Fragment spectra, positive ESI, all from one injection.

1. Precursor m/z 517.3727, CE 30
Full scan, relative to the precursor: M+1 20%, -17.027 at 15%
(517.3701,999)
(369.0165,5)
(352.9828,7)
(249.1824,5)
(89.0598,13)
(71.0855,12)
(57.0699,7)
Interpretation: Likely formula C26H54O8 ([M+Na]+, ion C26H54NaO8+). Another ion of the same compound would help confirm this. Retention time: 436 s.
Peak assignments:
m/z 57.0699 C4H9+
m/z 71.0855 C5H11+
m/z 89.0598 C4H9O2+
m/z 517.3701 C26H54NaO8+ precursor

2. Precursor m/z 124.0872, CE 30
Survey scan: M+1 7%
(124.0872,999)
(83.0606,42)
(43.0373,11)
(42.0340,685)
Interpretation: Likely formula C6H9N3 ([M+H]+, ion C6H10N3+). Retention time: 439 s.
Candidates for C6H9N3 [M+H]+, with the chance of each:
2,4,6-trimethyl-1,3,5-triazine, Cc1nc(C)nc(C)n1, p=43%
3,3'-Iminobispropanenitrile, N#CCCNCCC#N, p=10%
2,5-dimethylpyrimidin-4-amine, Cc1ncc(C)c(N)n1, p=3%
something else, p=44%
Peak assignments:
m/z 42.0340 C2H4N+
m/z 83.0606 C4H7N2+
m/z 124.0872 C6H10N3+ precursor

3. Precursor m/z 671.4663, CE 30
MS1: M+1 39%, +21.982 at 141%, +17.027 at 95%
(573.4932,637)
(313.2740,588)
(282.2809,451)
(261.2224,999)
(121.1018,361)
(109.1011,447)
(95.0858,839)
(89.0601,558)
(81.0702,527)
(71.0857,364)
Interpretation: Likely formula C37H67O8P ([M+H]+, ion C37H68O8P+). Retention time: 439 s.
Peak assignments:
m/z 71.0857 C5H11+
m/z 81.0702 C6H9+
m/z 95.0858 C7H11+
m/z 109.1011 C8H13+
m/z 121.1018 C9H13+
m/z 261.2224 C18H29O+
m/z 313.2740 C19H37O3+

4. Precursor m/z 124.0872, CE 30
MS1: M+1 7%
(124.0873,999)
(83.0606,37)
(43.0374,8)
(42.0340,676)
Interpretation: Likely formula C6H9N3 ([M+H]+, ion C6H10N3+). Retention time: 443 s.
Candidates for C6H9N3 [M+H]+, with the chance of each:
2,4,6-trimethyl-1,3,5-triazine, Cc1nc(C)nc(C)n1, p=43%
3,3'-Iminobispropanenitrile, N#CCCNCCC#N, p=10%
2,5-dimethylpyrimidin-4-amine, Cc1ncc(C)c(N)n1, p=3%
something else, p=44%
Peak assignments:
m/z 42.0340 C2H4N+
m/z 83.0606 C4H7N2+
m/z 124.0873 C6H10N3+ precursor

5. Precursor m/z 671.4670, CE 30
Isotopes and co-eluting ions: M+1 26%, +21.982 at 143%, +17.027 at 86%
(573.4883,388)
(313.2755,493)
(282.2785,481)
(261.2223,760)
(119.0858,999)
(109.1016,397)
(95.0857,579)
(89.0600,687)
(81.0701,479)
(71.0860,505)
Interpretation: [M+H]+ of PA 34:3, C37H67O8P. Retention time: 445 s.
Peak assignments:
m/z 71.0860 C5H11+
m/z 81.0701 C6H9+
m/z 95.0857 C7H11+
m/z 109.1016 C8H13+
m/z 119.0858 C9H11+
m/z 261.2223 C18H29O+
m/z 313.2755 C19H37O3+
m/z 573.4883 C37H65O4+

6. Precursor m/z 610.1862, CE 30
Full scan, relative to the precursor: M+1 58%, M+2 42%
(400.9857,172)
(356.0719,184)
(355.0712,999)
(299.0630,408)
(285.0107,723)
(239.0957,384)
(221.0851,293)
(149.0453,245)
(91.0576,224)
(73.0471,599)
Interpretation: Not annotated. Retention time: 445 s.

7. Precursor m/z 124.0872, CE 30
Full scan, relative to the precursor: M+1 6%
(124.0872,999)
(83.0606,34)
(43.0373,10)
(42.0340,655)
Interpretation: Likely formula C6H9N3 ([M+H]+, ion C6H10N3+). Retention time: 447 s.
Candidates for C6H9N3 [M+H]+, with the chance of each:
2,4,6-trimethyl-1,3,5-triazine, Cc1nc(C)nc(C)n1, p=43%
3,3'-Iminobispropanenitrile, N#CCCNCCC#N, p=10%
2,5-dimethylpyrimidin-4-amine, Cc1ncc(C)c(N)n1, p=3%
something else, p=44%
Peak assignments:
m/z 42.0340 C2H4N+
m/z 83.0606 C4H7N2+
m/z 124.0872 C6H10N3+ precursor

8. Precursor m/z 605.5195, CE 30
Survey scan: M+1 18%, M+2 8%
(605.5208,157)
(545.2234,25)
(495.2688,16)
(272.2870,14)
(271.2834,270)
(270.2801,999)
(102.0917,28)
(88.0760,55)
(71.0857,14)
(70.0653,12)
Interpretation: Not annotated. Retention time: 448 s.

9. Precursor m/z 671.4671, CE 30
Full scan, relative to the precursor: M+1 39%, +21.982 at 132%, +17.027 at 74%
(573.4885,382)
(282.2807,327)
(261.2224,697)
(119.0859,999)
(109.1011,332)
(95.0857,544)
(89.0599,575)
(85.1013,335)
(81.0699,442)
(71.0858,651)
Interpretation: [M+H]+ of PA 34:3, C37H67O8P. Retention time: 449 s.
Peak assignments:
m/z 71.0858 C5H11+
m/z 81.0699 C6H9+
m/z 85.1013 C6H13+
m/z 95.0857 C7H11+
m/z 109.1011 C8H13+
m/z 119.0859 C9H11+
m/z 261.2224 C18H29O+
m/z 573.4885 C37H65O4+

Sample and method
Acquired on: Thermo Orbitrap Exploris 120
This injection: treatment: thermophilic isolate inoculated, 55 C for 48 hours; group: thermophile; strain: isolate DR1; method: positive ion mode; material: sterilized milk culture; chromatography: Reversed phase; ACQUITY UPLC HSS T3 (150 x 2.1mm,1.8um)
Title: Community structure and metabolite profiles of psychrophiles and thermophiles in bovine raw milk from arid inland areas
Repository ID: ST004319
